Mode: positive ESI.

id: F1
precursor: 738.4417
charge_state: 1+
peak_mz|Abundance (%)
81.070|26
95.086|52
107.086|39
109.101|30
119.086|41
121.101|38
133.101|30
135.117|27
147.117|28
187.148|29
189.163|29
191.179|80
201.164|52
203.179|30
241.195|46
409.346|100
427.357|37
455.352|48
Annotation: Main product ions: 455.352 C30H47O3+, 409.346 C29H45O+, 241.195 C18H25+, 201.164 C15H21+, 191.179 C14H23+, 95.086 C7H11+. Likely formula C39H60O12 ([M+NH4]+, ion C39H64NO12+). Collision energy 27.5.

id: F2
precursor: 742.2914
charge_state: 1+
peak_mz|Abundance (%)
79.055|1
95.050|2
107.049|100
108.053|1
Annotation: Likely formula C34H44O17 ([M+NH4]+, ion C34H48NO17+). Collision energy 27.5.

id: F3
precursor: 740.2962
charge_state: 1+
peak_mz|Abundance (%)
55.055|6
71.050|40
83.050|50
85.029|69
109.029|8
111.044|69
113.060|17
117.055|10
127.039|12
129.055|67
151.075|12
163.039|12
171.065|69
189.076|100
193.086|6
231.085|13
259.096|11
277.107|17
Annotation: Likely formula C31H46O19 ([M+NH4]+, ion C31H50NO19+). Collision energy 27.5.

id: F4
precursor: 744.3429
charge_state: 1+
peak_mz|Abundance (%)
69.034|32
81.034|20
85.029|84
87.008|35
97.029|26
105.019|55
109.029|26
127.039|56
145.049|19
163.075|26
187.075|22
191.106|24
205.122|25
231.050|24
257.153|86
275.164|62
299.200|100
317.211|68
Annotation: Main product ions: 317.211 C20H29O3+, 299.200 C20H27O2+, 257.153 C17H21O2+, 85.029 C4H5O2+. Likely formula C35H50O16 ([M+NH4]+, ion C35H54NO16+). Collision energy 27.5.

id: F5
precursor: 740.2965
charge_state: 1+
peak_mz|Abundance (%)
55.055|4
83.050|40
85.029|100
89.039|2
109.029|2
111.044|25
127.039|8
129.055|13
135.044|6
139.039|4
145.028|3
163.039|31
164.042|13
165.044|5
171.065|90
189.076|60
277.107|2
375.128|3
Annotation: Peaks explained: 189.076 C8H13O5+, 171.065 C8H11O4+, 85.029 C4H5O2+, 83.050 C5H7O+. Likely formula C31H46O19 ([M+NH4]+, ion C31H50NO19+). Collision energy 27.5.

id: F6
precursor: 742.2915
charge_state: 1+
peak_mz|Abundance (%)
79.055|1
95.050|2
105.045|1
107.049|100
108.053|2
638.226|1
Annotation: Likely formula C34H44O17 ([M+NH4]+, ion C34H48NO17+). Collision energy 27.5.

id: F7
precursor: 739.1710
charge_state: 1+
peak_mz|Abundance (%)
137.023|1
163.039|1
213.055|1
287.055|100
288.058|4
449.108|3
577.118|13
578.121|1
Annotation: Ion formula probably C32H35O20+. Collision energy 27.5.

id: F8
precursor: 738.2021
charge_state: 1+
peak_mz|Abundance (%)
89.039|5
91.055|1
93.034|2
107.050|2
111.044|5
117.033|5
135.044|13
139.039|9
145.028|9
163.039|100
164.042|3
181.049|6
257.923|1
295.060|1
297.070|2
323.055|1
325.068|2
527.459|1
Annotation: Likely formula C36H32O16 ([M+NH4]+, ion C36H36NO16+). Collision energy 27.5.
Possible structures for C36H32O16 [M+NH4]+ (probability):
O=C(O)C(Cc1ccc(O)c(O)c1)OC(=O)C1C(c2ccc(O)c(O)c2)C(C(=O)OC(Cc2ccc(O)c(O)c2)C(=O)O)C1c1ccc(O)c(O)c1: 19%
Sagerinic acid, O=C(O)C(Cc1ccc(O)c(O)c1)OC(=O)C1C(C(=O)OC(Cc2ccc(O)c(O)c2)C(=O)O)C(c2ccc(O)c(O)c2)C1c1ccc(O)c(O)c1: 15%
something else: 66%
